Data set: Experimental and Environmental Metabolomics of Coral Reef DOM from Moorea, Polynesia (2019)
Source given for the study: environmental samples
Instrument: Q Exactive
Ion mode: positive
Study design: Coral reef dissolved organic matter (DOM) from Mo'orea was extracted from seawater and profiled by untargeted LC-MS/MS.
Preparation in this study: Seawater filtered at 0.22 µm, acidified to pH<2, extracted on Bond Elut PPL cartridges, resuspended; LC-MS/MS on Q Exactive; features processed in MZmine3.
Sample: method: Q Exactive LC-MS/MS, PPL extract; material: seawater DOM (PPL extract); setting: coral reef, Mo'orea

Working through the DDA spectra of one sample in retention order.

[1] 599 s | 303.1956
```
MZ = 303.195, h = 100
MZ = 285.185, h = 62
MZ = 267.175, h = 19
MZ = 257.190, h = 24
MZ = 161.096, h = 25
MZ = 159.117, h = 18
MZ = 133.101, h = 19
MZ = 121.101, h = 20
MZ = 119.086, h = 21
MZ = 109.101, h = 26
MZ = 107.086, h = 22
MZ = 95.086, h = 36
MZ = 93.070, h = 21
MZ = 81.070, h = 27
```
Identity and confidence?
Ion formula C19H27O3+; adduct and structure open. (p = 1.00).
Fragment ions: 81.070 C6H9+; 93.070 C7H9+; 95.086 C7H11+; 107.086 C8H11+ (C11H16O3 lost); 109.101 C8H13+ (C11H14O3 lost); 119.086 C9H11+ (C10H16O3 lost); 121.101 C9H13+ (C10H14O3 lost); 133.101 C10H13+ (C9H14O3 lost); 159.117 C12H15+ (C7H12O3 lost); 161.096 C11H13O+ (C8H14O2 lost); 257.190 C18H25O+ (CH2O2 lost); 267.175 C19H23O+ (2 H2O lost); 285.185 C19H25O2+ (H2O lost); 303.195 precursor

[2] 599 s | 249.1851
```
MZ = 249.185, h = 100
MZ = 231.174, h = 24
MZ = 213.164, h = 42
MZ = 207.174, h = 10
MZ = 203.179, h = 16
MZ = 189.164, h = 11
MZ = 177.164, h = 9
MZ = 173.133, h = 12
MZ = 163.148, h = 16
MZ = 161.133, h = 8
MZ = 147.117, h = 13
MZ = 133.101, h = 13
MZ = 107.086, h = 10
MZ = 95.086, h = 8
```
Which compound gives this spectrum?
Ion formula C16H25O2+; adduct and structure open. (p = 1.00).
Fragment ions: 95.086 C7H11+ (C9H14O2 lost); 107.086 C8H11+ (C8H14O2 lost); 133.101 C10H13+ (C6H12O2 lost); 147.117 C11H15+ (C5H10O2 lost); 161.133 C12H17+ (C4H8O2 lost); 163.148 C12H19+ (C4H6O2 lost); 173.133 C13H17+ (C3H8O2 lost); 177.164 C13H21+ (C3H4O2 lost); 189.164 C14H21+ (C2H4O2 lost); 203.179 C15H23+ (CH2O2 lost); 207.174 C14H23O+ (C2H2O lost); 213.164 C16H21+ (2 H2O lost); 231.174 C16H23O+ (H2O lost); 249.185 precursor

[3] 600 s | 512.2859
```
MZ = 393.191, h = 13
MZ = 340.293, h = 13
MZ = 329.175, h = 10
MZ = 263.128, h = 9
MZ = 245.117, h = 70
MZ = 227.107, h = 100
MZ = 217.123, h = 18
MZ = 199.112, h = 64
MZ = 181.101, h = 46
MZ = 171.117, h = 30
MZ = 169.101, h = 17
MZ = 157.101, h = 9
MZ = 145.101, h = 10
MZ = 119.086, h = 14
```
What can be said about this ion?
C26H42NO9+; most likely C26H38O9 as [M+NH4]+. No structure assigned. (p = 1.00).
Fragment ions: 119.086 C9H11+; 145.101 C11H13+; 157.101 C12H13+; 169.101 C13H13+; 171.117 C13H15+; 181.101 C14H13+; 199.112 C14H15O+; 217.123 C14H17O2+; 227.107 C15H15O2+; 245.117 C15H17O3+; 263.128 C15H19O4+; 393.191 C21H29O7+ (C5H13NO2 lost)

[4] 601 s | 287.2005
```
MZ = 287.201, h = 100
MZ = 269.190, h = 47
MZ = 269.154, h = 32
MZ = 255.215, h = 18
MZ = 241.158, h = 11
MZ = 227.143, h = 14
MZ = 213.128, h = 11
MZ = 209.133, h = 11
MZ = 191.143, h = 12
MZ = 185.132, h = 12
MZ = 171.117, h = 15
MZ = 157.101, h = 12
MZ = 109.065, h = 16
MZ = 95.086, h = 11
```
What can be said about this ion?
Ion formula C19H27O2+; adduct and structure open. (p = 0.99).
Fragment ions: 95.086 C7H11+ (C12H16O2 lost); 109.065 C7H9O+ (C12H18O lost); 157.101 C12H13+ (C7H14O2 lost); 171.117 C13H15+ (C6H12O2 lost); 185.132 C14H17+ (C5H10O2 lost); 191.143 C13H19O+ (C6H8O lost); 209.133 C16H17+ (C3H10O2 lost); 213.128 C15H17O+ (C4H10O lost); 227.143 C16H19O+ (C3H8O lost); 241.158 C17H21O+ (C2H6O lost); 269.190 C19H25O+ (H2O lost); 287.201 precursor

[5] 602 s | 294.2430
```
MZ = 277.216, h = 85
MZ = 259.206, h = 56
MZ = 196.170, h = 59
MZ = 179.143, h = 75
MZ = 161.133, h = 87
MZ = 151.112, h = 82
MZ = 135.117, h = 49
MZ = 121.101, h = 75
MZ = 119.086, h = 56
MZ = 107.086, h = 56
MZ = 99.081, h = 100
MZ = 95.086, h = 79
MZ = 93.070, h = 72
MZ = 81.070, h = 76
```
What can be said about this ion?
Ion formula C18H32NO2+; adduct and structure open. (p = 0.99).
Fragment ions: 81.070 C6H9+; 93.070 C7H9+; 95.086 C7H11+ (C11H21NO2 lost); 99.081 C6H11O+ (C12H21NO lost); 107.086 C8H11+ (C10H21NO2 lost); 119.086 C9H11+ (C9H21NO2 lost); 121.101 C9H13+ (C9H19NO2 lost); 135.117 C10H15+ (C8H17NO2 lost); 151.112 C10H15O+ (C8H17NO lost); 161.133 C12H17+ (C6H15NO2 lost); 179.143 C12H19O+ (C6H13NO lost); 196.170 C12H22NO+ (C6H10O lost); 259.206 C18H27O+ (H2O + NH3 lost); 277.216 C18H29O2+ (NH3 lost)

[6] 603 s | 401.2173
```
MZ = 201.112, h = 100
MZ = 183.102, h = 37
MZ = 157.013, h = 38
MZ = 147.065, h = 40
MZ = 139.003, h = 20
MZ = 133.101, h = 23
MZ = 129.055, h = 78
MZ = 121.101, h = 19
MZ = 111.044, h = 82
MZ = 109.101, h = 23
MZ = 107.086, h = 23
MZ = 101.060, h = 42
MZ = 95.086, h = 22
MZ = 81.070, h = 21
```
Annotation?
Tentative composition C20H33O8+. (p = 0.84).
Fragment ions: 81.070 C6H9+; 95.086 C7H11+; 101.060 C5H9O2+; 107.086 C8H11+; 109.101 C8H13+; 111.044 C6H7O2+; 121.101 C9H13+; 129.055 C6H9O3+; 133.101 C10H13+; 147.065 C6H11O4+; 157.013 C6H5O5+; 183.102 C10H15O3+; 201.112 C10H17O4+

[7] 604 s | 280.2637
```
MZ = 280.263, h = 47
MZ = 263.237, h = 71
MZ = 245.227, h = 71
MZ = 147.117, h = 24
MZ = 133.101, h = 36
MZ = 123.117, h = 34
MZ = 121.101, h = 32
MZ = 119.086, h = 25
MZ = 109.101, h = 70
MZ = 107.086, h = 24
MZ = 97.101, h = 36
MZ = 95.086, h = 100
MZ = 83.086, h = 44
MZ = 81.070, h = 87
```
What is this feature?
Ion formula C18H34NO+; adduct and structure open. Likely class: Fatty Acyls. (p = 0.99).
Fragment ions: 81.070 C6H9+ (C12H25NO lost); 83.086 C6H11+ (C12H23NO lost); 95.086 C7H11+ (C11H23NO lost); 97.101 C7H13+ (C11H21NO lost); 107.086 C8H11+ (C10H23NO lost); 109.101 C8H13+ (C10H21NO lost); 119.086 C9H11+ (C9H23NO lost); 121.101 C9H13+ (C9H21NO lost); 123.117 C9H15+ (C9H19NO lost); 133.101 C10H13+ (C8H21NO lost); 147.117 C11H15+ (C7H19NO lost); 245.227 C18H29+ (H2O + NH3 lost); 263.237 C18H31O+ (NH3 lost); 280.263 precursor

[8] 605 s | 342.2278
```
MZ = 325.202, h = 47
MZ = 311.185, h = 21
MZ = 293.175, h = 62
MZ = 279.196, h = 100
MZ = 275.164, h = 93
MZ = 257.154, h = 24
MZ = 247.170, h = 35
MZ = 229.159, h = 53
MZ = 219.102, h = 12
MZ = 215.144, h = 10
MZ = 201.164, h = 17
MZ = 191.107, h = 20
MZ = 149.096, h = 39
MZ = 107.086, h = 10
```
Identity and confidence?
C18H32NO5+; most likely C18H28O5 as [M+NH4]+. No structure assigned. (p = 0.99).
Fragment ions: 107.086 C8H11+; 149.096 C10H13O+ (C8H19NO4 lost); 201.164 C15H21+ (C3H11NO5 lost); 215.144 C15H19O+ (C3H13NO4 lost); 229.159 C16H21O+ (C2H11NO4 lost); 247.170 C16H23O2+ (C2H9NO3 lost); 257.154 C17H21O2+ (CH11NO3 lost); 275.164 C17H23O3+ (CH9NO2 lost); 279.196 C17H27O3+ (CH5NO2 lost); 293.175 C17H25O4+ (CH7NO lost); 311.185 C17H27O5+ (CH5N lost); 325.202 C18H29O5+ (NH3 lost)
